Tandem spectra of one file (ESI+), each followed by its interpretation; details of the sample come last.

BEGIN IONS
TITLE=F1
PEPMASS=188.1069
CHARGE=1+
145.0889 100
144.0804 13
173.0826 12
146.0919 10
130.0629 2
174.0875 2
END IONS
Likely formula C12H13NO ([M+H]+, ion C12H14NO+). Retention time: 4.7 min.
Annotated peaks: 144.0804: C10H10N+ (C2H4O lost); 145.0889: C10H11N+•; 173.0826: C11H11NO+•

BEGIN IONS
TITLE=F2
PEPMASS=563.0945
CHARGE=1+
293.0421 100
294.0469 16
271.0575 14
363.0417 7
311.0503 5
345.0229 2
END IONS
The ion is C30H20NaO10+. Retention time: 4.9 min.
Annotated peaks: 293.0421: C15H10NaO5+

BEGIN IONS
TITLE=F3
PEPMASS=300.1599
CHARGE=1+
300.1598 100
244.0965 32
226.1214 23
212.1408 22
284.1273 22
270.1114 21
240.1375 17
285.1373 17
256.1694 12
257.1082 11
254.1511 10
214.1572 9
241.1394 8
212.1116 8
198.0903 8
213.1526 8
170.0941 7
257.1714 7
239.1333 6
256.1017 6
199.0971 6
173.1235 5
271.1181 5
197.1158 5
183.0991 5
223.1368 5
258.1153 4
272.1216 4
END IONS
The ion is C18H22NO3+. Retention time: 5.0 min.
Annotated peaks: 198.0903: C13H12NO+; 223.1368: C16H17N+•; 226.1214: C15H16NO+ (C3H6O2 lost); 240.1375: C16H18NO+ (C2H4O2 lost); 244.0965: C14H14NO3+ (C4H8 lost); 256.1694: C17H22NO+ (CO2 lost); 270.1114: C16H16NO3+ (C2H6 lost); 284.1273: C17H18NO3+ (CH4 lost); 285.1373: C17H19NO3+•; 300.1598: C18H22NO3+ (precursor)

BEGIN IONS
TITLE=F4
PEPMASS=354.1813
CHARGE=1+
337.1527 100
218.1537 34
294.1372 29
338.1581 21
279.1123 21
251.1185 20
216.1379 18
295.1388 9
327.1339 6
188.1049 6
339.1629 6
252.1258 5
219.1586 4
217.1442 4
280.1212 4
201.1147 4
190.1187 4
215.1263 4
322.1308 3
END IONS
Tentative composition C20H24N3O3+. This ion alone may not settle the call. Retention time: 5.4 min.
Annotated peaks: 216.1379: C14H18NO+; 218.1537: C14H20NO+; 251.1185: C16H15N2O+; 279.1123: C17H15N2O2+ (C3H9NO lost); 294.1372: C18H18N2O2+•; 337.1527: C20H21N2O3+ (NH3 lost)

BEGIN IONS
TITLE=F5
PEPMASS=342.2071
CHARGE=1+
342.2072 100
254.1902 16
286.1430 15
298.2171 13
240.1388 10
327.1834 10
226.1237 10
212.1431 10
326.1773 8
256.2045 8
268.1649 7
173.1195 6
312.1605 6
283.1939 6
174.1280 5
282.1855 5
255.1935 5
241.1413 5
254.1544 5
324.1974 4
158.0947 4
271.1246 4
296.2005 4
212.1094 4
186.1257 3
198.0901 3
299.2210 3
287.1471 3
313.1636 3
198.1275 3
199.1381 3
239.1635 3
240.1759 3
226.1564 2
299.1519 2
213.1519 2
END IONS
The ion is C21H28NO3+. Retention time: 6.3 min.
Annotated peaks: 173.1195: C12H15N+•; 174.1280: C12H16N+; 198.0901: C13H12NO+; 198.1275: C14H16N+; 212.1431: C15H18N+; 213.1519: C15H19N+•; 226.1237: C15H16NO+; 239.1635: C14H23O3+; 240.1388: C16H18NO+; 240.1759: C17H22N+; 254.1544: C17H20NO+ (C4H8O2 lost); 254.1902: C18H24N+ (C3H4O3 lost); 256.2045: C18H26N+ (C3H2O3 lost); 282.1855: C19H24NO+ (C2H4O2 lost); 283.1939: C19H25NO+•; 286.1430: C17H20NO3+ (C4H8 lost); 296.2005: C20H26NO+ (CH2O2 lost); 298.2171: C20H28NO+ (CO2 lost); 299.1519: C18H21NO3+•; 312.1605: C19H22NO3+ (C2H6 lost); 324.1974: C21H26NO2+ (H2O lost); 327.1834: C20H25NO3+•; 342.2072: C21H28NO3+ (precursor)

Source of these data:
Source given for the study: food metagenome
MS platform: maXis
Extract: ethanol-water
Method: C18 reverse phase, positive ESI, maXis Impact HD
Material: food
Project: GFOP - Food - Plate1-26;28
Repository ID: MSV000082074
